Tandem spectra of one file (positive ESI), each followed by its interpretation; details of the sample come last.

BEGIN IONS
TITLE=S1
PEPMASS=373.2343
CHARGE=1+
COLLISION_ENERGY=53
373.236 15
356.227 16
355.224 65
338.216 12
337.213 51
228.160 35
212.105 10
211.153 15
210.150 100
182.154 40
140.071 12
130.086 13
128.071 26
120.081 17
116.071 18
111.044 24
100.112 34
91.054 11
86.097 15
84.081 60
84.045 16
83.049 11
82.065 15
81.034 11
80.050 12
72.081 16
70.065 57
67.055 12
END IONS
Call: Likely formula C18H32N2O6 ([M+H]+, ion C18H33N2O6+). (p = 0.80). Retention 10.1 min.
Structure candidates for C18H32N2O6 [M+H]+, most likely first: O=C(O)CCCCC(=O)NCCCCCCNC(=O)CCCCC(=O)O: 26%; other: 74%
Peak assignments: m/z 373.236 precursor; m/z 355.224 C18H31N2O5+ (loss of H2O); m/z 337.213 C18H29N2O4+ (loss of 2 H2O); m/z 228.160 C12H22NO3+ (loss of C6H11NO3); m/z 212.105 C11H16O4+•; m/z 210.150 C12H20NO2+ (loss of C6H13NO4); m/z 182.154 C11H20NO+ (loss of C7H13NO5); m/z 140.071 C7H10NO2+; m/z 130.086 C6H12NO2+; m/z 128.071 C6H10NO2+; m/z 120.081 C8H10N+; m/z 116.071 C5H10NO2+; m/z 111.044 C6H7O2+; m/z 100.112 C6H14N+; m/z 91.054 C7H7+; m/z 86.097 C5H12N+; m/z 84.081 C5H10N+; m/z 84.045 C4H6NO+; m/z 83.049 C5H7O+; m/z 82.065 C5H8N+; m/z 81.034 C5H5O+; m/z 80.050 C5H6N+; m/z 72.081 C4H10N+; m/z 70.065 C4H8N+; m/z 67.055 C5H7+

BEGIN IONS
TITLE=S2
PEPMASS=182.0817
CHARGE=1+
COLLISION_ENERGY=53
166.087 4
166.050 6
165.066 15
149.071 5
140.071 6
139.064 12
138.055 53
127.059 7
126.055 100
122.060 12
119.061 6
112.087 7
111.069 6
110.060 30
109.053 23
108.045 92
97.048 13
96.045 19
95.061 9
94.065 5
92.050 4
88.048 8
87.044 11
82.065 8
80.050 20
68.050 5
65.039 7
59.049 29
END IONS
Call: The ion is C9H12NO3+. (p = 0.99). Retention 10.2 min.
Peak assignments: m/z 166.050 C8H8NO3+ (loss of CH4); m/z 140.071 C7H10NO2+ (loss of C2H2O); m/z 139.064 C7H9NO2+•; m/z 138.055 C7H8NO2+ (loss of C2H4O); m/z 126.055 C6H8NO2+ (loss of C3H4O); m/z 122.060 C7H8NO+ (loss of C2H4O2); m/z 110.060 C6H8NO+ (loss of C3H4O2); m/z 109.053 C6H7NO+•; m/z 108.045 C6H6NO+ (loss of C3H6O2); m/z 96.045 C5H6NO+ (loss of C4H6O2); m/z 94.065 C6H8N+ (loss of C3H4O3); m/z 92.050 C6H6N+ (loss of C3H6O3); m/z 87.044 C4H7O2+ (loss of C5H5NO); m/z 82.065 C5H8N+ (loss of C4H4O3); m/z 80.050 C5H6N+ (loss of C4H6O3); m/z 68.050 C4H6N+ (loss of C5H6O3); m/z 65.039 C5H5+ (loss of C4H7NO3); m/z 59.049 C3H7O+ (loss of C6H5NO2)

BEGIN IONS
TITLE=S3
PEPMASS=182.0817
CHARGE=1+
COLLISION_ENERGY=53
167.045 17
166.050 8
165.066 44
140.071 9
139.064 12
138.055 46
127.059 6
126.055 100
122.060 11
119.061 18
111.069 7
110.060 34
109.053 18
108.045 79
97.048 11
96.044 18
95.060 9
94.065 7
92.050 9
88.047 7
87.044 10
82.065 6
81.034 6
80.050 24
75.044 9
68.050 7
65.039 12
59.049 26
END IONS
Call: The ion is C9H12NO3+. (p = 0.99). Retention 10.0 min.
Peak assignments: m/z 166.050 C8H8NO3+ (loss of CH4); m/z 140.071 C7H10NO2+ (loss of C2H2O); m/z 139.064 C7H9NO2+•; m/z 138.055 C7H8NO2+ (loss of C2H4O); m/z 126.055 C6H8NO2+ (loss of C3H4O); m/z 122.060 C7H8NO+ (loss of C2H4O2); m/z 110.060 C6H8NO+ (loss of C3H4O2); m/z 109.053 C6H7NO+•; m/z 108.045 C6H6NO+ (loss of C3H6O2); m/z 96.044 C5H6NO+ (loss of C4H6O2); m/z 94.065 C6H8N+ (loss of C3H4O3); m/z 92.050 C6H6N+ (loss of C3H6O3); m/z 87.044 C4H7O2+ (loss of C5H5NO); m/z 82.065 C5H8N+ (loss of C4H4O3); m/z 81.034 C5H5O+ (loss of C4H7NO2); m/z 80.050 C5H6N+ (loss of C4H6O3); m/z 75.044 C3H7O2+ (loss of C6H5NO); m/z 68.050 C4H6N+ (loss of C5H6O3); m/z 65.039 C5H5+ (loss of C4H7NO3); m/z 59.049 C3H7O+ (loss of C6H5NO2)

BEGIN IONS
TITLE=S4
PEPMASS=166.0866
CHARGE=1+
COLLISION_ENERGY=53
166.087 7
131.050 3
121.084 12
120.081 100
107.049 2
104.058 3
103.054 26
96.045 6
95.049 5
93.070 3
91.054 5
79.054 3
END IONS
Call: C9H11NO2, seen as [M+H]+. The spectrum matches Phenylalanine, NC(Cc1ccccc1)C(=O)O (MSI level 2). Retention 10.1 min.
Peak assignments: m/z 166.087 precursor; m/z 120.081 C8H10N+ (loss of CH2O2); m/z 107.049 C7H7O+ (loss of C2H5NO); m/z 103.054 C8H7+ (loss of CH5NO2); m/z 95.049 C6H7O+ (loss of C3H5NO); m/z 93.070 C7H9+ (loss of C2H3NO2); m/z 91.054 C7H7+ (loss of C2H5NO2); m/z 79.054 C6H7+ (loss of C3H5NO2)

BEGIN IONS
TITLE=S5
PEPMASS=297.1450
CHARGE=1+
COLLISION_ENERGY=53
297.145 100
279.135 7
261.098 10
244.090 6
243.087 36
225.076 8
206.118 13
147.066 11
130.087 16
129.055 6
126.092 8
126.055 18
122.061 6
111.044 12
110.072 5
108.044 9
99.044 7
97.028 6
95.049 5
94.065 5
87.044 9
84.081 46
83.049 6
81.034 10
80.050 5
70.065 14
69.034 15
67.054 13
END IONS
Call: The ion is C14H21N2O5+. (p = 0.95). Retention 10.0 min.
Peak assignments: m/z 297.145 precursor; m/z 279.135 C14H19N2O4+ (loss of H2O); m/z 225.076 C11H13O5+ (loss of C3H8N2); m/z 206.118 C12H16NO2+ (loss of C2H5NO3); m/z 147.066 C6H11O4+ (loss of C8H10N2O); m/z 130.087 C6H12NO2+ (loss of C8H9NO3); m/z 129.055 C6H9O3+ (loss of C8H12N2O2); m/z 126.092 C7H12NO+ (loss of C7H9NO4); m/z 126.055 C6H8NO2+ (loss of C8H13NO3); m/z 122.061 C7H8NO+ (loss of C7H13NO4); m/z 111.044 C6H7O2+ (loss of C8H14N2O3); m/z 108.044 C6H6NO+ (loss of C8H15NO4); m/z 99.044 C5H7O2+ (loss of C9H14N2O3); m/z 97.028 C5H5O2+; m/z 95.049 C6H7O+; m/z 94.065 C6H8N+; m/z 87.044 C4H7O2+; m/z 84.081 C5H10N+; m/z 83.049 C5H7O+; m/z 81.034 C5H5O+; m/z 80.050 C5H6N+; m/z 70.065 C4H8N+; m/z 69.034 C4H5O+; m/z 67.054 C5H7+

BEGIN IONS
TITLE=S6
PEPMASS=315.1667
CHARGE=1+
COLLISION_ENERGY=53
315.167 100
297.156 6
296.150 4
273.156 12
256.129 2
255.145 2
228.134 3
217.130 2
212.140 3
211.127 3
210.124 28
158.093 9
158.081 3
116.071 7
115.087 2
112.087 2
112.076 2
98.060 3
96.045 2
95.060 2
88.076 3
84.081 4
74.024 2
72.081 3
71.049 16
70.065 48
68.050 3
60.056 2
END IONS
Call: The ion is C13H23N4O5+. (p = 0.93). Retention 10.1 min.
Peak assignments: m/z 315.167 precursor; m/z 297.156 C13H21N4O4+ (loss of H2O); m/z 273.156 C11H21N4O4+ (loss of C2H2O); m/z 228.134 C10H18N3O3+ (loss of C3H5NO2); m/z 217.130 C8H17N4O3+ (loss of C5H6O2); m/z 212.140 C10H18N3O2+ (loss of C3H5NO3); m/z 210.124 C10H16N3O2+ (loss of C3H7NO3); m/z 158.093 C6H12N3O2+ (loss of C7H11NO3); m/z 158.081 C7H12NO3+ (loss of C6H11N3O2); m/z 116.071 C5H10NO2+ (loss of C8H13N3O3); m/z 112.076 C6H10NO+; m/z 98.060 C5H8NO+; m/z 88.076 C4H10NO+; m/z 84.081 C5H10N+; m/z 74.024 C2H4NO2+; m/z 72.081 C4H10N+; m/z 71.049 C4H7O+; m/z 70.065 C4H8N+; m/z 68.050 C4H6N+

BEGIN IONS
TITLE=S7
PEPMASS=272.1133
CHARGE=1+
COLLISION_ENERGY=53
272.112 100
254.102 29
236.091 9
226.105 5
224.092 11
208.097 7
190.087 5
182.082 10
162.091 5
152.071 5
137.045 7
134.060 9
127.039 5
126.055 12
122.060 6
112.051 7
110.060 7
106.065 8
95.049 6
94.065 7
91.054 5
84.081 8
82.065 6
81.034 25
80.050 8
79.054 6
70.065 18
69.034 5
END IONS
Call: The ion is C12H18NO6+. (p = 0.97). Retention 10.1 min.
Peak assignments: m/z 272.112 precursor; m/z 254.102 C12H16NO5+ (loss of H2O); m/z 236.091 C12H14NO4+ (loss of 2 H2O); m/z 224.092 C11H14NO4+ (loss of CH4O2); m/z 208.097 C11H14NO3+ (loss of CH2O2 + H2O); m/z 190.087 C11H12NO2+ (loss of CH6O4); m/z 182.082 C9H12NO3+ (loss of C3H6O3); m/z 162.091 C10H12NO+ (loss of C2H6O5); m/z 152.071 C8H10NO2+ (loss of C4H8O4); m/z 137.045 C4H9O5+ (loss of C8H9NO); m/z 134.060 C8H8NO+ (loss of C4H10O5); m/z 127.039 C6H7O3+ (loss of C6H11NO3); m/z 126.055 C6H8NO2+ (loss of C6H10O4); m/z 122.060 C7H8NO+ (loss of C5H10O5); m/z 110.060 C6H8NO+ (loss of C6H10O5); m/z 106.065 C7H8N+ (loss of C5H10O6); m/z 95.049 C6H7O+ (loss of C6H11NO5); m/z 94.065 C6H8N+ (loss of C6H10O6); m/z 91.054 C7H7+ (loss of C5H11NO6); m/z 84.081 C5H10N+ (loss of C7H8O6); m/z 82.065 C5H8N+ (loss of C7H10O6); m/z 81.034 C5H5O+ (loss of C7H13NO5); m/z 80.050 C5H6N+ (loss of C7H12O6); m/z 79.054 C6H7+ (loss of C6H11NO6); m/z 70.065 C4H8N+; m/z 69.034 C4H5O+

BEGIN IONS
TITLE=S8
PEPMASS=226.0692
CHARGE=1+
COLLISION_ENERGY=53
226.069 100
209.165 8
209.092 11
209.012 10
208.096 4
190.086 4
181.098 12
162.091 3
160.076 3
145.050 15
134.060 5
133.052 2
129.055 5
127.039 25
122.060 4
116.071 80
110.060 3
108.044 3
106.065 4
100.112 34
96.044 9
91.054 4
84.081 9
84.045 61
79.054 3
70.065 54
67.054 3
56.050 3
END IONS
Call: Likely formula C8H13NO5 ([M+Na]+, ion C8H13NNaO5+). This ion alone may not settle the call. (p = 0.90). Retention 10.0 min.
Peak assignments: m/z 226.069 precursor; m/z 145.050 C6H9O4+ (loss of C2H4NNaO); m/z 134.060 C8H8NO+ (loss of H5NaO4); m/z 129.055 C6H9O3+ (loss of C2H4NNaO2); m/z 127.039 C6H7O3+ (loss of C2H6NNaO2); m/z 122.060 C7H8NO+ (loss of CH5NaO4); m/z 116.071 C5H10NO2+ (loss of C3H3NaO3); m/z 106.065 C7H8N+ (loss of CH5NaO5); m/z 96.044 C5H6NO+ (loss of C3H7NaO4); m/z 91.054 C7H7+ (loss of CH6NNaO5); m/z 84.081 C5H10N+ (loss of C3H3NaO5); m/z 84.045 C4H6NO+ (loss of C4H7NaO4); m/z 79.054 C6H7+ (loss of C2H6NNaO5); m/z 70.065 C4H8N+ (loss of C4H5NaO5)

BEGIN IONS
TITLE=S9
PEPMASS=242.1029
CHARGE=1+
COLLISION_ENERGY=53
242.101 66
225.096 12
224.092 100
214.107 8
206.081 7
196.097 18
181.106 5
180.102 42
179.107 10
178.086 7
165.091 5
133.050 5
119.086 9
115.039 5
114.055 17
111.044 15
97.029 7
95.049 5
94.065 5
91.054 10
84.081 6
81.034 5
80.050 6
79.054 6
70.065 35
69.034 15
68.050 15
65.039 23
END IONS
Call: Unassigned. Retention 10.2 min.

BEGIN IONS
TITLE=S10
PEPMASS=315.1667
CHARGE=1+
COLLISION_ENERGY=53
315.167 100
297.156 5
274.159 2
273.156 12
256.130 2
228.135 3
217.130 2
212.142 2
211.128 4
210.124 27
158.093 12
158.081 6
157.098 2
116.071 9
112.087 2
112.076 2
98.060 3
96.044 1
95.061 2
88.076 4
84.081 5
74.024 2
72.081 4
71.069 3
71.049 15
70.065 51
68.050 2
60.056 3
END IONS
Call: The ion is C13H23N4O5+. (p = 0.93). Retention 10.0 min.
Peak assignments: m/z 315.167 precursor; m/z 297.156 C13H21N4O4+ (loss of H2O); m/z 273.156 C11H21N4O4+ (loss of C2H2O); m/z 228.135 C10H18N3O3+ (loss of C3H5NO2); m/z 217.130 C8H17N4O3+ (loss of C5H6O2); m/z 210.124 C10H16N3O2+ (loss of C3H7NO3); m/z 158.093 C6H12N3O2+ (loss of C7H11NO3); m/z 158.081 C7H12NO3+ (loss of C6H11N3O2); m/z 116.071 C5H10NO2+ (loss of C8H13N3O3); m/z 112.076 C6H10NO+; m/z 98.060 C5H8NO+; m/z 88.076 C4H10NO+; m/z 84.081 C5H10N+; m/z 72.081 C4H10N+; m/z 71.049 C4H7O+; m/z 70.065 C4H8N+; m/z 68.050 C4H6N+

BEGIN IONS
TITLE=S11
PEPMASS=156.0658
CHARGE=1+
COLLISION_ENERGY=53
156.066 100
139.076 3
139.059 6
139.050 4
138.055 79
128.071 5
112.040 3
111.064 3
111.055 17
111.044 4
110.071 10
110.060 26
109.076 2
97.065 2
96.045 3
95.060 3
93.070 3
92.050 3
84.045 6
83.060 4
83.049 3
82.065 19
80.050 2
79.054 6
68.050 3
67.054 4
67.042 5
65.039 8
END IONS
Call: The ion is C7H10NO3+. (p = 0.97). Retention 10.0 min.
Peak assignments: m/z 156.066 precursor; m/z 138.055 C7H8NO2+ (loss of H2O); m/z 128.071 C6H10NO2+ (loss of CO); m/z 111.044 C6H7O2+ (loss of CH3NO); m/z 110.060 C6H8NO+ (loss of CH2O2); m/z 96.045 C5H6NO+ (loss of C2H4O2); m/z 84.045 C4H6NO+ (loss of C3H4O2); m/z 82.065 C5H8N+ (loss of C2H2O3); m/z 79.054 C6H7+ (loss of CH3NO3); m/z 67.054 C5H7+ (loss of C2H3NO3); m/z 65.039 C5H5+ (loss of C2H5NO3)

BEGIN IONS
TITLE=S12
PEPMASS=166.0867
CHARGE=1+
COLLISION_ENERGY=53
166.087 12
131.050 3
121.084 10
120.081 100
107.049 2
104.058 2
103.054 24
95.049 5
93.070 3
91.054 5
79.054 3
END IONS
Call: [M+H]+ of C9H11NO2: Phenylalanine, NC(Cc1ccccc1)C(=O)O. (p = 0.95). Retention 10.3 min.
Structure candidates for C9H11NO2 [M+H]+, most likely first: Phenylalanine, NC(Cc1ccccc1)C(=O)O: 95%; other: 5%
Peak assignments: m/z 166.087 precursor; m/z 120.081 C8H10N+ phenylalanine immonium; m/z 103.054 C8H7+ (loss of CH5NO2); m/z 95.049 C6H7O+ (loss of C3H5NO); m/z 91.054 C7H7+ benzyl/tropylium

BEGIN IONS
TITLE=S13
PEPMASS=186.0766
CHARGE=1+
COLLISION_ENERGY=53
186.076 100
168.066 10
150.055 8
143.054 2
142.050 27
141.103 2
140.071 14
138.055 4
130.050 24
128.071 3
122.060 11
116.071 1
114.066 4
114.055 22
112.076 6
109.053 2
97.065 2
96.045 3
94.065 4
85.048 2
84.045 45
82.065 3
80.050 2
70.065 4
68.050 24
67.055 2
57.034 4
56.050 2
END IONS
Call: The ion is C8H12NO4+. (p = 1.00). Retention 10.3 min.
Peak assignments: m/z 186.076 precursor; m/z 168.066 C8H10NO3+ (loss of H2O); m/z 150.055 C8H8NO2+ (loss of 2 H2O); m/z 142.050 C6H8NO3+ (loss of C2H4O); m/z 140.071 C7H10NO2+ (loss of CH2O2); m/z 138.055 C7H8NO2+ (loss of CH4O2); m/z 130.050 C5H8NO3+ (loss of C3H4O); m/z 128.071 C6H10NO2+ (loss of C2H2O2); m/z 122.060 C7H8NO+ (loss of CH2O2 + H2O); m/z 114.055 C5H8NO2+ (loss of C3H4O2); m/z 112.076 C6H10NO+ (loss of C2H2O3); m/z 96.045 C5H6NO+ (loss of C3H6O3); m/z 94.065 C6H8N+ (loss of C2H4O4); m/z 84.045 C4H6NO+ (loss of C4H6O3); m/z 82.065 C5H8N+ (loss of C3H4O4); m/z 80.050 C5H6N+ (loss of C3H6O4); m/z 70.065 C4H8N+ (loss of C4H4O4); m/z 68.050 C4H6N+ (loss of C4H6O4); m/z 67.055 C5H7+ (loss of C3H5NO4); m/z 57.034 C3H5O+ (loss of C5H7NO3)

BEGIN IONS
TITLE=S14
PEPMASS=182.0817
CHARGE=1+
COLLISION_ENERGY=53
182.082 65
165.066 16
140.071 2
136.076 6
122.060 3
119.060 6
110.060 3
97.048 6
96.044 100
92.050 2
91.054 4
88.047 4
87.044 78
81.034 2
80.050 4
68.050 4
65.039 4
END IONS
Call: The ion is C9H12NO3+. (p = 1.00). Retention 10.1 min.
Peak assignments: m/z 182.082 precursor; m/z 136.076 C8H10NO+ (loss of CH2O2); m/z 96.044 C5H6NO+ (loss of C4H6O2); m/z 91.054 C7H7+ (loss of C2H5NO3); m/z 87.044 C4H7O2+ (loss of C5H5NO); m/z 80.050 C5H6N+ (loss of C4H6O3); m/z 68.050 C4H6N+ (loss of C5H6O3)

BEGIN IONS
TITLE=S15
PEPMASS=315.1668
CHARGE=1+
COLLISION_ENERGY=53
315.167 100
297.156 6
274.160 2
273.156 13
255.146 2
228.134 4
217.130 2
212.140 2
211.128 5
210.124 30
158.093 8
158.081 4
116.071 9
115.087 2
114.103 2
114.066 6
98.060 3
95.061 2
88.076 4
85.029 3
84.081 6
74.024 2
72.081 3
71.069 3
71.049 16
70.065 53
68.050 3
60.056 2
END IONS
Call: The ion is C13H23N4O5+. (p = 0.93). Retention 10.2 min.
Peak assignments: m/z 315.167 precursor; m/z 297.156 C13H21N4O4+ (loss of H2O); m/z 273.156 C11H21N4O4+ (loss of C2H2O); m/z 228.134 C10H18N3O3+ (loss of C3H5NO2); m/z 217.130 C8H17N4O3+ (loss of C5H6O2); m/z 212.140 C10H18N3O2+ (loss of C3H5NO3); m/z 210.124 C10H16N3O2+ (loss of C3H7NO3); m/z 158.093 C6H12N3O2+ (loss of C7H11NO3); m/z 158.081 C7H12NO3+ (loss of C6H11N3O2); m/z 116.071 C5H10NO2+ (loss of C8H13N3O3); m/z 114.066 C4H8N3O+; m/z 98.060 C5H8NO+; m/z 95.061 C5H7N2+; m/z 88.076 C4H10NO+; m/z 85.029 C4H5O2+; m/z 84.081 C5H10N+; m/z 72.081 C4H10N+; m/z 71.049 C4H7O+; m/z 70.065 C4H8N+; m/z 68.050 C4H6N+

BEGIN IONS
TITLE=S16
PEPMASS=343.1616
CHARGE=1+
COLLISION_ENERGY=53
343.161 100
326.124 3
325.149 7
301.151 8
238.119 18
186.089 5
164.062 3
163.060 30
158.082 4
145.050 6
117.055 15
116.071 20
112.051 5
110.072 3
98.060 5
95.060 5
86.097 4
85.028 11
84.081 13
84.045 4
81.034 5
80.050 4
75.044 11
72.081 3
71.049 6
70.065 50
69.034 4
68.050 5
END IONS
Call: Formula only (level 4): C14H22N4O6, [M+H]+. Retention 10.2 min.
Peak assignments: m/z 343.161 precursor; m/z 301.151 C12H21N4O5+ (loss of C2H2O); m/z 238.119 C11H16N3O3+ (loss of C3H7NO3); m/z 163.060 C6H11O5+ (loss of C8H12N4O); m/z 158.082 C7H12NO3+ (loss of C7H11N3O3); m/z 145.050 C6H9O4+ (loss of C8H14N4O2); m/z 117.055 C5H9O3+; m/z 116.071 C5H10NO2+; m/z 112.051 C4H6N3O+; m/z 110.072 C5H8N3+; m/z 98.060 C5H8NO+; m/z 95.060 C5H7N2+; m/z 86.097 C5H12N+; m/z 85.028 C4H5O2+; m/z 84.081 C5H10N+; m/z 84.045 C4H6NO+; m/z 81.034 C5H5O+; m/z 80.050 C5H6N+; m/z 75.044 C3H7O2+; m/z 72.081 C4H10N+; m/z 71.049 C4H7O+; m/z 70.065 C4H8N+; m/z 69.034 C4H5O+; m/z 68.050 C4H6N+

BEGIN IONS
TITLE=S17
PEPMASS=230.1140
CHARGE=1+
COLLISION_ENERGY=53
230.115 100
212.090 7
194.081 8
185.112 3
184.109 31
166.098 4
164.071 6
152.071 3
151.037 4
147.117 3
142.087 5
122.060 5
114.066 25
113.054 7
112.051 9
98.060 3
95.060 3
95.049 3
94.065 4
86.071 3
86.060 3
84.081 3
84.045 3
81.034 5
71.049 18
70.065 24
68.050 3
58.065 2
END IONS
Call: The ion is C9H16N3O4+. (p = 1.00). Retention 10.0 min.
Peak assignments: m/z 230.115 precursor; m/z 184.109 C8H14N3O2+ (loss of CH2O2); m/z 166.098 C8H12N3O+ (loss of CH2O2 + H2O); m/z 152.071 C8H10NO2+ (loss of CH6N2O2); m/z 151.037 C6H5N3O2+•; m/z 142.087 C7H12NO2+ (loss of C2H4N2O2); m/z 122.060 C7H8NO+ (loss of C2H8N2O3); m/z 114.066 C4H8N3O+ (loss of C5H8O3); m/z 112.051 C4H6N3O+ (loss of C5H10O3); m/z 98.060 C5H8NO+ (loss of C4H8N2O3); m/z 95.060 C5H7N2+ (loss of C4H9NO4); m/z 95.049 C6H7O+ (loss of C3H9N3O3); m/z 94.065 C6H8N+ (loss of C3H8N2O4); m/z 86.071 C3H8N3+ (loss of C6H8O4); m/z 86.060 C4H8NO+ (loss of C5H8N2O3); m/z 84.081 C5H10N+ (loss of C4H6N2O4); m/z 84.045 C4H6NO+ (loss of C5H10N2O3); m/z 81.034 C5H5O+ (loss of C4H11N3O3); m/z 71.049 C4H7O+ (loss of C5H9N3O3); m/z 70.065 C4H8N+ (loss of C5H8N2O4); m/z 68.050 C4H6N+ (loss of C5H10N2O4); m/z 58.065 C3H8N+ (loss of C6H8N2O4)

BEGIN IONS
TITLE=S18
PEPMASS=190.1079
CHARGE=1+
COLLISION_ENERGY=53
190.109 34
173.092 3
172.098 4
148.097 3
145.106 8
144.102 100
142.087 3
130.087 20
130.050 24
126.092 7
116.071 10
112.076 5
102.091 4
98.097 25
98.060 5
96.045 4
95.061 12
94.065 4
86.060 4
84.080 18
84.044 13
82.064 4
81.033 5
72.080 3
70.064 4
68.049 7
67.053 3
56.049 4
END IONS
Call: The ion is C8H16NO4+. Likely class: Carboxylic acids and derivatives. (p = 1.00). Retention 10.2 min.
Peak assignments: m/z 190.109 precursor; m/z 144.102 C7H14NO2+ (loss of CH2O2); m/z 130.087 C6H12NO2+ (loss of C2H4O2); m/z 130.050 C5H8NO3+ (loss of C3H8O); m/z 126.092 C7H12NO+ (loss of CH2O2 + H2O); m/z 116.071 C5H10NO2+ (loss of C3H6O2); m/z 112.076 C6H10NO+ (loss of C2H6O3); m/z 98.097 C6H12N+ (loss of C2H4O4); m/z 98.060 C5H8NO+ (loss of C3H8O3); m/z 96.045 C5H6NO+ (loss of C3H10O3); m/z 86.060 C4H8NO+ (loss of C4H8O3); m/z 84.080 C5H10N+ (loss of C3H6O4); m/z 84.044 C4H6NO+ (loss of C4H10O3); m/z 81.033 C5H5O+ (loss of C3H11NO3); m/z 68.049 C4H6N+ (loss of C4H10O4)

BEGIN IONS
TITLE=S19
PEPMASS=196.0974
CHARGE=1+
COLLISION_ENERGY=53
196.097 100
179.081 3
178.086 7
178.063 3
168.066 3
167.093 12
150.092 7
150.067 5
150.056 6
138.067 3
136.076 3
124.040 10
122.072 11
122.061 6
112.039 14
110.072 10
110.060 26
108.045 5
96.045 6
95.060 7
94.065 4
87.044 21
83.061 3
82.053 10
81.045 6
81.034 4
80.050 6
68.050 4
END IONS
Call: The ion is C10H14NO3+. (p = 0.97). Retention 10.1 min.
Peak assignments: m/z 196.097 precursor; m/z 178.086 C10H12NO2+ (loss of H2O); m/z 178.063 C10H10O3+•; m/z 168.066 C8H10NO3+ (loss of C2H4); m/z 150.092 C9H12NO+ (loss of CH2O2); m/z 150.067 C9H10O2+•; m/z 150.056 C8H8NO2+ (loss of C2H6O); m/z 138.067 C8H10O2+•; m/z 136.076 C8H10NO+ (loss of C2H4O2); m/z 124.040 C6H6NO2+ (loss of C4H8O); m/z 122.061 C7H8NO+ (loss of C3H6O2); m/z 112.039 C5H6NO2+ (loss of C5H8O); m/z 110.060 C6H8NO+ (loss of C4H6O2); m/z 108.045 C6H6NO+ (loss of C4H8O2); m/z 96.045 C5H6NO+ (loss of C5H8O2); m/z 94.065 C6H8N+ (loss of C4H6O3); m/z 87.044 C4H7O2+ (loss of C6H7NO); m/z 81.034 C5H5O+ (loss of C5H9NO2); m/z 80.050 C5H6N+ (loss of C5H8O3); m/z 68.050 C4H6N+ (loss of C6H8O3)

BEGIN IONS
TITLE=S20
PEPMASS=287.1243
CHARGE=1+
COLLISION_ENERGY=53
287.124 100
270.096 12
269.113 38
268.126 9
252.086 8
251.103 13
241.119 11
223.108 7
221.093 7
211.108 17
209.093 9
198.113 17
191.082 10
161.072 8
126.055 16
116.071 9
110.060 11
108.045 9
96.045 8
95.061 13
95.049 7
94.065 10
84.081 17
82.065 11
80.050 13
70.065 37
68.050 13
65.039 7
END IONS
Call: Best ion formula, uncertain: C12H19N2O6+. (p = 0.78). Retention 10.1 min.
Peak assignments: m/z 287.124 precursor; m/z 269.113 C12H17N2O5+ (loss of H2O); m/z 251.103 C12H15N2O4+ (loss of 2 H2O); m/z 241.119 C11H17N2O4+ (loss of CH2O2); m/z 223.108 C11H15N2O3+ (loss of CH2O2 + H2O); m/z 221.093 C11H13N2O3+ (loss of CH6O3); m/z 211.108 C10H15N2O3+ (loss of C2H4O3); m/z 209.093 C10H13N2O3+ (loss of C2H6O3); m/z 198.113 C10H16NO3+ (loss of C2H3NO3); m/z 191.082 C10H11N2O2+ (loss of C2H8O4); m/z 161.072 C9H9N2O+ (loss of C3H10O5); m/z 126.055 C6H8NO2+ (loss of C6H11NO4); m/z 116.071 C5H10NO2+ (loss of C7H9NO4); m/z 110.060 C6H8NO+ (loss of C6H11NO5); m/z 108.045 C6H6NO+ (loss of C6H13NO5); m/z 96.045 C5H6NO+ (loss of C7H13NO5); m/z 95.061 C5H7N2+ (loss of C7H12O6); m/z 95.049 C6H7O+ (loss of C6H12N2O5); m/z 94.065 C6H8N+ (loss of C6H11NO6); m/z 84.081 C5H10N+; m/z 82.065 C5H8N+; m/z 80.050 C5H6N+; m/z 70.065 C4H8N+; m/z 68.050 C4H6N+; m/z 65.039 C5H5+

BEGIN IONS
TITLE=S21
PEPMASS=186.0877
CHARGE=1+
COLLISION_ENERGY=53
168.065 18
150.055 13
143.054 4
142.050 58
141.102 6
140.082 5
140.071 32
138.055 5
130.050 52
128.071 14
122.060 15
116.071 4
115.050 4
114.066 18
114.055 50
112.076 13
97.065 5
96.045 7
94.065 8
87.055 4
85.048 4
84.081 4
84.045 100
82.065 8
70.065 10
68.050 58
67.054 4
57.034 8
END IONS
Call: The ion is C7H12N3O3+. (p = 0.97). Retention 10.2 min.
Peak assignments: m/z 142.050 C6H8NO3+ (loss of CH4N2); m/z 140.082 C6H10N3O+ (loss of CH2O2); m/z 130.050 C5H8NO3+ (loss of C2H4N2); m/z 128.071 C6H10NO2+ (loss of CH2N2O); m/z 114.066 C4H8N3O+ (loss of C3H4O2); m/z 114.055 C5H8NO2+ (loss of C2H4N2O); m/z 112.076 C6H10NO+ (loss of CH2N2O2); m/z 97.065 C6H9O+ (loss of CH3N3O2); m/z 96.045 C5H6NO+ (loss of C2H6N2O2); m/z 94.065 C6H8N+ (loss of CH4N2O3); m/z 87.055 C3H7N2O+ (loss of C4H5NO2); m/z 84.045 C4H6NO+ (loss of C3H6N2O2); m/z 82.065 C5H8N+ (loss of C2H4N2O3); m/z 70.065 C4H8N+ (loss of C3H4N2O3); m/z 68.050 C4H6N+ (loss of C3H6N2O3); m/z 67.054 C5H7+ (loss of C2H5N3O3); m/z 57.034 C3H5O+ (loss of C4H7N3O2)

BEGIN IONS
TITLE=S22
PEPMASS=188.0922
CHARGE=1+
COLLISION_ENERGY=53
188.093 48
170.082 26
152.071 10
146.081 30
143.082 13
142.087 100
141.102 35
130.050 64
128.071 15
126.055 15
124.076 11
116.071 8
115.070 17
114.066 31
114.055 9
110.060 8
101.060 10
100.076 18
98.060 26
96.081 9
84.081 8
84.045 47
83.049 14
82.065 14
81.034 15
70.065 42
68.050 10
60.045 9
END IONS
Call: Likely formula C8H13NO4 ([M+H]+, ion C8H14NO4+). (p = 0.90). Retention 10.0 min.
Peak assignments: m/z 188.093 precursor; m/z 170.082 C8H12NO3+ (loss of H2O); m/z 152.071 C8H10NO2+ (loss of 2 H2O); m/z 146.081 C6H12NO3+ (loss of C2H2O); m/z 142.087 C7H12NO2+ (loss of CH2O2); m/z 130.050 C5H8NO3+ (loss of C3H6O); m/z 128.071 C6H10NO2+ (loss of C2H4O2); m/z 126.055 C6H8NO2+ (loss of C2H6O2); m/z 124.076 C7H10NO+ (loss of CH2O2 + H2O); m/z 114.055 C5H8NO2+ (loss of C3H6O2); m/z 110.060 C6H8NO+ (loss of C2H6O3); m/z 101.060 C5H9O2+ (loss of C3H5NO2); m/z 100.076 C5H10NO+ (loss of C3H4O3); m/z 98.060 C5H8NO+ (loss of C3H6O3); m/z 96.081 C6H10N+ (loss of C2H4O4); m/z 84.081 C5H10N+ (loss of C3H4O4); m/z 84.045 C4H6NO+ (loss of C4H8O3); m/z 83.049 C5H7O+ (loss of C3H7NO3); m/z 82.065 C5H8N+ (loss of C3H6O4); m/z 81.034 C5H5O+ (loss of C3H9NO3); m/z 70.065 C4H8N+ (loss of C4H6O4); m/z 68.050 C4H6N+ (loss of C4H8O4); m/z 60.045 C2H6NO+ (loss of C6H8O3)

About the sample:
Species named by the depositors: Mus musculus
Instrument: Thermo Q Exactive Orbitrap
Run details: chromatography: HILIC; Merck SeQuant ZIC-pHILIC (150 x 2.1mm,5um); material: Feces
Data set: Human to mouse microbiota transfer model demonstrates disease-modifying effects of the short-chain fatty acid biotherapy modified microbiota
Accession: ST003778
